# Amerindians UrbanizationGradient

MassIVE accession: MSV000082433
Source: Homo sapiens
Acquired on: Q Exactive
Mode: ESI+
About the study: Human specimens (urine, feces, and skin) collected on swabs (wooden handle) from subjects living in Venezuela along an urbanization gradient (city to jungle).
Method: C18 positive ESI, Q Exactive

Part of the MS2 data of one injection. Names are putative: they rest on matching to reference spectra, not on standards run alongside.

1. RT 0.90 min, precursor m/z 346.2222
[346.2231,999] = precursor
[102.0915,681] = C5H12NO+
[246.1336,642] = C11H20NO5+
[123.1168,171] = C9H15+
[189.0759,155] = C8H13O5+
[145.0499,71] = C6H9O4+
[81.0700,64] = C6H9+
[206.1020,50] = C8H16NO5+
[101.0237,41] = C4H5O3+
[57.0703,41] = C4H9+
[311.0119,39]
[277.7656,37]
[194.1982,35]
[127.1117,34] = C8H15O+
[307.0979,33]
[114.1490,32]
[108.0836,32]
[214.1397,32]
[62.0603,31] = C2H8NO+
[82.9648,28]
Interpretation: Ion C17H32NO6+, likely [M+H]+ of C17H31NO6; structure open.
Structure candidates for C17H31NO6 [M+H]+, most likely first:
  CC1(C)CC(O)CC(C)(C)N1CCOC(=O)CCC(=O)OCCO (in silico) 16%
  COC(=O)CC(OCCN1C(C)(C)CC(O)CC1(C)C)C(=O)OC 3%
  none of these 81%

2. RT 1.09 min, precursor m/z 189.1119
[97.1012,999] = C7H13+ loss of C2H4O4
[125.0962,900] = C8H13O+ loss of CH2O2 + H2O
[83.0857,406] = C6H11+
[55.0548,321] = C4H7+
[189.1120,320] = precursor
[88.9526,217]
[107.0856,214] = C8H11+ loss of CH6O4
[166.9798,190]
[84.9598,190]
[121.9657,142]
[147.1164,140]
[67.0546,138] = C5H7+
[165.9819,123]
[81.0700,119] = C6H9+
[135.0802,114] = C9H11O+ loss of 3 H2O
[171.1171,109]
[171.1021,94] = C9H15O3+ loss of H2O
[69.0338,64] = C4H5O+
[109.0647,57] = C7H9O+ loss of C2H8O3
[79.0545,57] = C6H7+
[153.0904,55] = C9H13O2+ loss of 2 H2O
[138.9857,54]
[143.1072,53] = C8H15O2+ loss of CH2O2
[56.9652,52]
[143.9966,51]
[130.0649,49]
[106.9635,46]
[100.9909,44]
[137.9870,44]
[119.0856,44]
[69.0704,42] = C5H9+
[83.0492,42] = C5H7O+
[124.0840,41]
[111.0800,40] = C7H11O+ loss of C2H6O3
Interpretation: Ion C9H17O4+, likely [M+H]+ of C9H16O4; structure open.
Structure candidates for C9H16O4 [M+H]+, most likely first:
  Azelaic acid, O=C(O)CCCCCCCC(=O)O 14%
  none of these 86%

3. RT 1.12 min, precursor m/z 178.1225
[178.1227,999] = precursor
[119.0492,481] = C8H7O+ loss of C3H9N
[58.0656,194] = C3H8N+
[91.0542,115] = C7H7+ loss of C4H9NO
Interpretation: Composition C11H16NO+; not identified further. Likely class: Benzene and substituted derivatives. May be an in-source fragment.

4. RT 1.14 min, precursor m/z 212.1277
[126.0916,999] = C7H12NO+ loss of C4H6O2
[83.0858,634] = C6H11+
[194.1176,626] = C11H16NO2+ loss of H2O
[212.1279,559] = precursor
[55.0548,516] = C4H7+
[99.0441,408] = C5H7O2+
[125.0599,368] = C7H9O2+ loss of C4H9NO
[95.0855,356] = C7H11+
[83.0217,305]
[167.0704,303] = C9H11O3+ loss of C2H7N
[151.0390,284]
[95.0491,258] = C6H7O+
[84.9599,256]
[81.0699,254] = C6H9+
[107.0855,251] = C8H11+
[133.1012,248] = C10H13+ loss of CH5NO3
[109.0649,235] = C7H9O+
[138.1274,226] = C9H16N+ loss of C2H2O3
[165.0546,211]
[166.1224,209] = C10H16NO+ loss of CH2O2
[193.1222,186]
[140.0466,135] = C7H8O3+•
[175.1118,135]
[123.0806,127] = C8H11O+ loss of C3H7NO2
[155.0702,127] = C8H11O3+ loss of C3H7N
[153.0913,126] = C9H13O2+ loss of C2H5NO
[135.0805,119] = C9H11O+ loss of C2H7NO2
[93.0700,117] = C7H9+
[85.0651,116] = C5H9O+
[195.1020,113] = C11H15O3+ loss of NH3
[105.0700,111] = C8H9+
[71.0495,111] = C4H7O+
[109.1012,109] = C8H13+
[153.0546,108] = C8H9O3+ loss of C3H9N
[135.1165,105] = C10H15+ loss of CH3NO3
[124.1117,104] = C8H14N+ loss of C3H4O3
Interpretation: Composition C11H18NO3+; not identified further.

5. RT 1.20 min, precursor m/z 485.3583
[102.0914,999] = C5H12NO+
[485.3578,730] = precursor
[184.1697,427] = C11H22NO+
[302.1956,126] = C15H28NO5+
[385.2696,91] = C20H37N2O5+
[202.1072,74] = C9H16NO4+
[84.0810,40] = C5H10N+
Interpretation: Ion C26H49N2O6+, likely [M+H]+ of C26H48N2O6; structure open. Likely class: Piperidines.
Structure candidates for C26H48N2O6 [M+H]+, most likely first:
  CC1(C)CC(OC(=O)CCC(=O)OC2CC(C)(C)N(CCO)C(C)(C)C2)CC(C)(C)N1CCO 49%
  CCON1C(C)(C)CC(OC(=O)CCC(=O)OC2CC(C)(C)N(OCC)C(C)(C)C2)CC1(C)C 5%
  none of these 46%

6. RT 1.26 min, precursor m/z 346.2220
[102.0913,999] = C5H12NO+
[346.2227,467] = precursor
[123.1167,180] = C9H15+
[81.0700,53] = C6H9+
[145.0500,47] = C6H9O4+
[62.0604,41] = C2H8NO+
Interpretation: Ion C17H32NO6+, likely [M+H]+ of C17H31NO6; structure open.
Structure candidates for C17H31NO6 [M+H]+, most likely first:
  CC1(C)CC(OC(=O)CCC(=O)OCCO)CC(C)(C)N1CCO (in silico) 16%
  CC1(C)CC(OCCOC(=O)CCC(=O)O)CC(C)(C)N1CCO (in silico) 5%
  none of these 79%

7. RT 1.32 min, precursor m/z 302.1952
[302.1954,999] = precursor
[58.0656,882] = C3H8N+
[123.1169,417] = C9H15+
[102.0912,127] = C5H12NO+
[81.0701,115] = C6H9+
[140.1437,90] = C9H18N+
[191.1063,77] = C12H15O2+
[159.1179,54] = C12H15+
[151.8968,52]
[60.9416,51]
Interpretation: Ion C15H28NO5+, likely [M+H]+ of C15H27NO5; structure open. Likely class: Fatty Acyls.
Structure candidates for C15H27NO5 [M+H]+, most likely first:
  CC1(C)CC(OC(=O)CCC(=O)OCCO)CC(C)(C)N1 45%
  CC1(C)CC(OCCOC(=O)CCC(=O)O)CC(C)(C)N1 (in silico) 3%
  none of these 52%

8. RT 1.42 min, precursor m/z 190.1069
[173.0812,999] = C8H13O4+ loss of NH3
[137.0600,963] = C8H9O2+ loss of 2 H2O + NH3
[167.9771,917]
[139.9822,575]
[155.0706,453] = C8H11O3+ loss of H2O + NH3
[105.9630,378]
[116.9661,322]
[97.1013,314] = C7H13+ loss of CH3NO4
[125.0964,277]
[121.9665,264]
[166.9811,215]
[109.0648,203] = C7H9O+ loss of CH7NO3
[127.0753,203] = C7H11O2+ loss of CH5NO2
[81.0702,188] = C6H9+
[55.0548,174] = C4H7+
[84.9599,135]
[83.0856,126] = C6H11+
[126.0997,75]
[131.0860,74]
[154.9699,67]
[149.9523,66]
[107.0856,59]
[130.0652,59]
[111.0444,57] = C6H7O2+ loss of C2H9NO2
[138.9859,55]
[69.0339,51] = C4H5O+
[133.1013,49]
[108.0892,47]
[162.0557,47]
[135.0800,40]
[67.0548,40] = C5H7+
Interpretation: Ion C8H16NO4+, likely [M+NH4]+ of C8H12O4; structure open.

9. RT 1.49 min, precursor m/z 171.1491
[171.1493,999] = precursor
[89.0711,825] = C3H9N2O+ loss of C6H10
[148.9772,661]
[72.0448,543] = C3H6NO+ loss of C6H13N
[88.9527,526]
[55.0548,513] = C4H7+
[83.0857,391] = C6H11+ loss of C3H8N2O
[97.1013,378] = C7H13+ loss of C2H6N2O
[130.9665,326]
[125.0963,199] = C8H13O+ loss of CH6N2
[107.0856,195] = C8H11+ loss of CH8N2O
[125.9613,156]
[84.9600,141]
[106.9629,138]
[139.0391,132]
[97.0079,121]
[67.0545,115] = C5H7+
[111.0439,112]
[79.0545,112] = C6H7+ loss of C3H12N2O
[81.0701,109] = C6H9+ loss of C3H10N2O
[69.0703,108] = C5H9+
[148.0185,108]
[107.9507,103]
[93.0701,102] = C7H9+ loss of C2H10N2O
[153.0916,101]
[111.0803,87] = C7H11O+ loss of C2H8N2
[89.9399,86]
[95.0492,83]
[130.0079,70]
[135.0804,63]
[83.0493,60] = C5H7O+ loss of C4H12N2
[120.0235,58]
[126.0911,55] = C7H12NO+ loss of C2H7N
[124.9736,53]
[55.0183,52] = C3H3O+
[69.0338,50] = C4H5O+
Interpretation: Composition C9H19N2O+; not identified further.
Structure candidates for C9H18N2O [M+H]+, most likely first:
  3-Cyclohexyl-1,1-dimethylurea, CN(C)C(=O)NC1CCCCC1 36%
  none of these 64%

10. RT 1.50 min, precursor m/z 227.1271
[227.1269,999] = precursor
[109.1013,900] = C8H13+
[209.1544,594]
[123.0807,501] = C8H11O+
[107.0858,468] = C8H11+
[151.1118,427] = C10H15O+ loss of C2H4O3
[163.9404,411]
[93.0700,410] = C7H9+
[125.0963,378] = C8H13O+
[121.1012,377]
[90.9767,352]
[191.1065,340] = C12H15O2+ loss of 2 H2O
[95.0856,326] = C7H11+
[149.0963,325] = C10H13O+ loss of C2H6O3
[163.1122,325] = C11H15O+ loss of CH2O2 + H2O
[181.0496,321]
[155.0703,319] = C8H11O3+ loss of C4H8O
[163.0031,316]
[81.0700,312] = C6H9+
[135.1169,301] = C10H15+ loss of C2H4O4
[84.9597,297]
[85.0649,290] = C5H9O+
[95.0491,276] = C6H7O+
[69.0703,272] = C5H9+
[127.1121,271] = C8H15O+
[83.0857,268] = C6H11+
[162.0076,267]
[71.0495,259] = C4H7O+
[181.1233,236] = C11H17O2+ loss of CH2O2
[209.1176,163] = C12H17O3+ loss of H2O
[109.0649,153] = C7H9O+
[99.0442,147] = C5H7O2+
[167.0699,146] = C9H11O3+ loss of C3H8O
[67.0546,146] = C5H7+
[173.1331,137]
[99.0805,137] = C6H11O+
Interpretation: Ion C12H19O4+, likely [M+H]+ of C12H18O4; structure open.

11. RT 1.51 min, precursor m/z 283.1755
[89.0598,999] = C4H9O2+ from *CCOCCO
[133.0860,390] = C6H13O3+ from *CCOCCOCCO
[265.1407,152]
[69.0703,135] = C5H9+
[57.0704,131] = C4H9+
[71.0858,121] = C5H11+
[83.0856,113] = C6H11+
[95.0856,110] = C7H11+
[97.1011,105] = C7H13+
[135.1169,104] = C10H15+
[81.0702,103] = C6H9+
[247.2418,92]
[121.1012,90]
[177.1121,89] = C8H17O4+ from *CCOCCOCCOCCO
[149.1323,88] = C11H17+
[163.1482,74]
[85.1012,72] = C6H13+
[107.0854,69] = C8H11+
[109.1009,64] = C8H13+
[125.0962,63] = C8H13O+
[55.0547,59] = C4H7+
[97.0647,51] = C6H9O+
[111.0805,46] = C7H11O+
[177.1634,46]
[239.1490,45] = C10H23O6+ loss of C2H4O
[99.0443,45] = C5H7O2+
[139.1117,42] = C9H15O+
[93.0700,42] = C7H9+
Interpretation: Best structure, with high confidence: Hexaethylene glycol, OCCOCCOCCOCCOCCOCCO (C12H26O7, [M+H]+).
Structure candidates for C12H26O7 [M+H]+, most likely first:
  Hexaethylene glycol, OCCOCCOCCOCCOCCOCCO 91%
  none of these 9%

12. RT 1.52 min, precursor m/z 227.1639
[109.1013,999] = C8H13+
[125.0963,843] = C8H13O+
[123.0801,660] = C8H11O+
[95.0856,607] = C7H11+
[163.9404,606]
[107.0858,571] = C8H11+
[209.1541,521] = C13H21O2+ loss of H2O
[81.0701,510] = C6H9+
[181.0499,503]
[151.1121,472] = C10H15O+ loss of C3H8O2
[163.1117,466] = C11H15O+ loss of C2H8O2
[93.0700,438] = C7H9+
[71.0495,432] = C4H7O+
[133.1013,428] = C10H13+ loss of C3H10O3
[163.0027,423]
[99.0441,408] = C5H7O2+
[155.0704,394] = C8H11O3+ loss of C5H12
[167.0709,385]
[121.1011,364]
[167.1072,363] = C10H15O2+ loss of C3H8O
[90.9768,359]
[149.0964,349] = C10H13O+ loss of C3H10O2
[109.0651,340] = C7H9O+
[97.0648,334] = C6H9O+
[145.1016,324] = C11H13+ loss of C2H10O3
[99.0805,320] = C6H11O+
[127.1120,314] = C8H15O+
[114.0550,313]
[153.1274,299] = C10H17O+ loss of C3H6O2
[191.1421,286] = C13H19O+ loss of 2 H2O
[69.0700,279] = C5H9+
[181.9508,198]
[83.0494,196] = C5H7O+
[181.1224,190] = C11H17O2+ loss of C2H6O
[84.9599,187]
[209.0807,184]
Interpretation: Ion C13H23O3+, likely [M+H]+ of C13H22O3; structure open.

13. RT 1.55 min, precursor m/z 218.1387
[183.1018,999] = C10H15O3+ loss of H2O + NH3
[99.0442,290] = C5H7O2+
[165.0911,265] = C10H13O2+ loss of 2 H2O + NH3
[155.1068,144] = C9H15O2+ loss of CH5NO2
[172.9525,94]
[194.9436,79]
[123.0805,75] = C8H11O+ loss of C2H9NO3
[127.0755,75] = C7H11O2+ loss of C3H9NO2
[137.0963,69] = C9H13O+ loss of CH7NO3
[141.0910,45] = C8H13O2+ loss of C2H7NO2
[190.9636,44]
Interpretation: Ion C10H20NO4+, likely [M+NH4]+ of C10H16O4; structure open.
Structure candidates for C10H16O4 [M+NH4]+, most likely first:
  6,9-dioxo-decanoic acid, CC(=O)CCC(=O)CCCCC(=O)O 18%
  none of these 82%

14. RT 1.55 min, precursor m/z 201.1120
[99.0442,999] = C5H7O2+
[183.1016,622] = C10H15O3+ loss of H2O
[165.0912,450] = C10H13O2+ loss of 2 H2O
[155.1069,367] = C9H15O2+ loss of CH2O2
[137.0961,360] = C9H13O+ loss of CH2O2 + H2O
[123.0804,307] = C8H11O+ loss of C2H6O3
[95.0856,279] = C7H11+
[127.0756,229] = C7H11O2+ loss of C3H6O2
[155.9746,200]
[131.9744,186]
[81.0700,182] = C6H9+
[119.0857,178] = C9H11+ loss of CH6O4
[109.1010,177] = C8H13+ loss of C2H4O4
[141.0908,163] = C8H13O2+ loss of C2H4O2
[125.0599,154] = C7H9O2+ loss of C3H8O2
[71.0495,139] = C4H7O+
[177.9562,131]
[93.0699,129] = C7H9+
[159.9688,120]
[97.0648,115] = C6H9O+
[147.0800,114] = C10H11O+ loss of 3 H2O
[146.9611,108]
[102.0913,100]
[169.0494,97]
[128.9508,93]
[149.9849,92]
[67.0546,91] = C5H7+
[177.9797,87]
[62.0605,83]
[176.9805,51]
[95.0493,50] = C6H7O+
[86.0964,50]
[85.0649,49] = C5H9O+
[113.9636,44]
[99.0804,42] = C6H11O+
[84.9599,41]
Interpretation: Composition C10H17O4+; not identified further.

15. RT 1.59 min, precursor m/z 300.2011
[89.0598,999] = C4H9O2+ from *CCOCCO
[133.0860,571] = C6H13O3+ from *CCOCCOCCO
[283.1748,416] = C12H27O7+ loss of NH3
[177.1124,153]
Interpretation: Best structure, with high confidence: Hexaethylene glycol, OCCOCCOCCOCCOCCOCCO (C12H26O7, [M+NH4]+). Likely class: Organooxygen compounds.
Structure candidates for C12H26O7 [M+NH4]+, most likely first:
  Hexaethylene glycol, OCCOCCOCCOCCOCCOCCO 93%
  none of these 7%

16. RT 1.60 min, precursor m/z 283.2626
[89.0598,999]
[133.0859,391]
[57.0704,188] = C4H9+
[71.0858,174] = C5H11+
[97.1013,150] = C7H13+
[81.0702,136] = C6H9+
[83.0857,129] = C6H11+
[95.0857,125] = C7H11+
[69.0703,118] = C5H9+
[85.1012,104] = C6H13+
[149.1324,101] = C11H17+
[121.1011,96]
[265.1411,96]
[135.1168,95] = C10H15+
[247.2418,90] = C18H31+ loss of 2 H2O
[109.1009,78] = C8H13+
[107.0855,78] = C8H11+
[225.1096,77]
[97.0647,77] = C6H9O+
[163.1484,76]
[177.1118,73]
[265.2513,68] = C18H33O+ loss of H2O
[55.0547,65] = C4H7+
[93.0698,62] = C7H9+
[99.0440,57] = C5H7O2+
[139.1116,57] = C9H15O+
[239.1476,50]
[111.0808,49] = C7H11O+
Interpretation: Composition C18H35O2+; not identified further.

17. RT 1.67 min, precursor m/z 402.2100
[202.1074,999] = C9H16NO4+
[140.0681,373]
[402.2107,360] = precursor
[123.1169,335] = C9H15+
[145.0496,262] = C6H9O4+
[274.0387,66]
[232.9285,66]
[385.0365,64]
[81.0698,62] = C6H9+
[162.0770,46] = C6H12NO4+
[245.7500,42]
Interpretation: Ion C19H32NO8+, likely [M+H]+ of C19H31NO8; structure open. Likely class: Carboxylic acids and derivatives.
Structure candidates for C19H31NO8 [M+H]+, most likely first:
  CC1(C)CC(OC(=O)CCC(=O)O)CC(C)(C)N1CCOC(=O)CCC(=O)O (in silico) 22%
  none of these 78%

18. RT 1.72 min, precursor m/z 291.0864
[139.0390,999] = C7H7O3+
[123.0441,480] = C7H7O2+
[165.0549,154] = C9H9O3+
[147.0438,154] = C9H7O2+
[207.0655,102] = C11H11O4+ loss of C4H4O2
[161.0599,58] = C10H9O2+
[291.0857,48] = precursor
Interpretation: Level 2: epicatechin | C15H14O6 | [M+H]+ | Oc1cc(O)c2c(c1)OC(c1ccc(O)c(O)c1)C(O)C2 The spectrum does not separate it from 3`,4,4`,5,7-Pentahydroxyflavan (Oc1cc(O)c2c(c1)OC(c1ccc(O)c(O)c1)CC2O). Compound class: Phenylpropanoids and polyketides / Flavonoids.
